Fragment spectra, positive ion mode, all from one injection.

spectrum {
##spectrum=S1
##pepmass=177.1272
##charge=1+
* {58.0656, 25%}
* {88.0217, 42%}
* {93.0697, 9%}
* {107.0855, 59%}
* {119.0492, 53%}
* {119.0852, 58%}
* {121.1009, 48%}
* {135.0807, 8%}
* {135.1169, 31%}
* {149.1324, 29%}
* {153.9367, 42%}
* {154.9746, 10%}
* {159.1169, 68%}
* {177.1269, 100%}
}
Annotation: Composition C12H17O+; not identified further. Retention 615 s.

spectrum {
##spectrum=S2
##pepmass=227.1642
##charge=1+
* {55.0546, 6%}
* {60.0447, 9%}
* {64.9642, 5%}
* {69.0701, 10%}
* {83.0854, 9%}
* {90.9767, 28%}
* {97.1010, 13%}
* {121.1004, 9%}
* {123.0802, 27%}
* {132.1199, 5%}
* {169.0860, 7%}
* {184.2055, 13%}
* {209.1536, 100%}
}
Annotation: Composition C13H23O3+; not identified further. Retention 615 s.

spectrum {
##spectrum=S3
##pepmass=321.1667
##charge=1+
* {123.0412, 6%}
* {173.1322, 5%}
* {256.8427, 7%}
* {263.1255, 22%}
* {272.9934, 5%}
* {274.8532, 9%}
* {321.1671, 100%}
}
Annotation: C16H26NaO5+; most likely C16H26O5 as [M+Na]+. No structure assigned. Retention 616 s.

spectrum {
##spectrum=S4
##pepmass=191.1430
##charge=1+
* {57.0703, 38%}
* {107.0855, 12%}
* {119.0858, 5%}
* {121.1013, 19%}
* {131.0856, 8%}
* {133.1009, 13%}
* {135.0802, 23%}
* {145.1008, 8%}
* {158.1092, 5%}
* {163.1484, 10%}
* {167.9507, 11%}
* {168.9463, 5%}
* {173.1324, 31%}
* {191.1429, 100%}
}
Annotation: Composition C13H19O+; not identified further. Retention 621 s.

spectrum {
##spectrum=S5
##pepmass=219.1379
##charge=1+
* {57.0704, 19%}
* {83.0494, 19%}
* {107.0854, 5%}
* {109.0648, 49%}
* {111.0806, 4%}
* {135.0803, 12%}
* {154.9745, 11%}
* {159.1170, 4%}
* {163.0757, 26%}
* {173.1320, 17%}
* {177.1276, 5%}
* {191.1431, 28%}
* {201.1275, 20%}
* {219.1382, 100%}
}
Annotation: Composition C14H19O2+; not identified further. Retention 622 s.

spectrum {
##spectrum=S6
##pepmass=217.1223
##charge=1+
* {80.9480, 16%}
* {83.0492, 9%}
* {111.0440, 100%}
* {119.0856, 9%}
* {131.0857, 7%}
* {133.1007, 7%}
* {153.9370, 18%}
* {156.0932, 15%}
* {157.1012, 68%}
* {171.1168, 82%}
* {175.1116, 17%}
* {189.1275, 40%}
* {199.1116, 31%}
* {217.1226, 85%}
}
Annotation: Composition C14H17O2+; not identified further. Retention 623 s.

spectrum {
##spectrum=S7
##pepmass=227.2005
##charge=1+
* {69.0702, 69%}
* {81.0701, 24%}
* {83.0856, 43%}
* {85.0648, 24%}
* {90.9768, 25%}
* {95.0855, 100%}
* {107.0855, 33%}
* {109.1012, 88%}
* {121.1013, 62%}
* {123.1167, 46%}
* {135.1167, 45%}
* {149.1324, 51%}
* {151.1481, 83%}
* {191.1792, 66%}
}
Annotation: C14H27O2+; most likely C14H26O2 as [M+H]+. No structure assigned. Retention 627 s.

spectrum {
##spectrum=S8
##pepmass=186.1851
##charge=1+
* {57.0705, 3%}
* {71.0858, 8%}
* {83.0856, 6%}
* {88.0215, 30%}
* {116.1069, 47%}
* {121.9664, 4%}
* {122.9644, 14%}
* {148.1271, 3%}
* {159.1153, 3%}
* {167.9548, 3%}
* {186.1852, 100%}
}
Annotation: C11H24NO+; most likely C11H23NO as [M+H]+. No structure assigned. Retention 627 s.
Ranked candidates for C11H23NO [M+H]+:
0.12 CCC(C)CNC(=O)C(C)C(C)C (in silico)
0.08 N-[(2S)-2-methylbutyl]hexanamide, CCCCCC(=O)NCC(C)CC
0.08 3-methyl-N-(2-methylbutyl)pentanamide, CCC(C)CNC(=O)CC(C)CC
0.07 N-pentylhexanamide, CCCCCNC(=O)CCCCC
0.65 something else

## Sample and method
Mass spectrometer: Q Exactive
Run type: blank
Method: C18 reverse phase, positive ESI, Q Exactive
Project: ONR Primary Bile acids
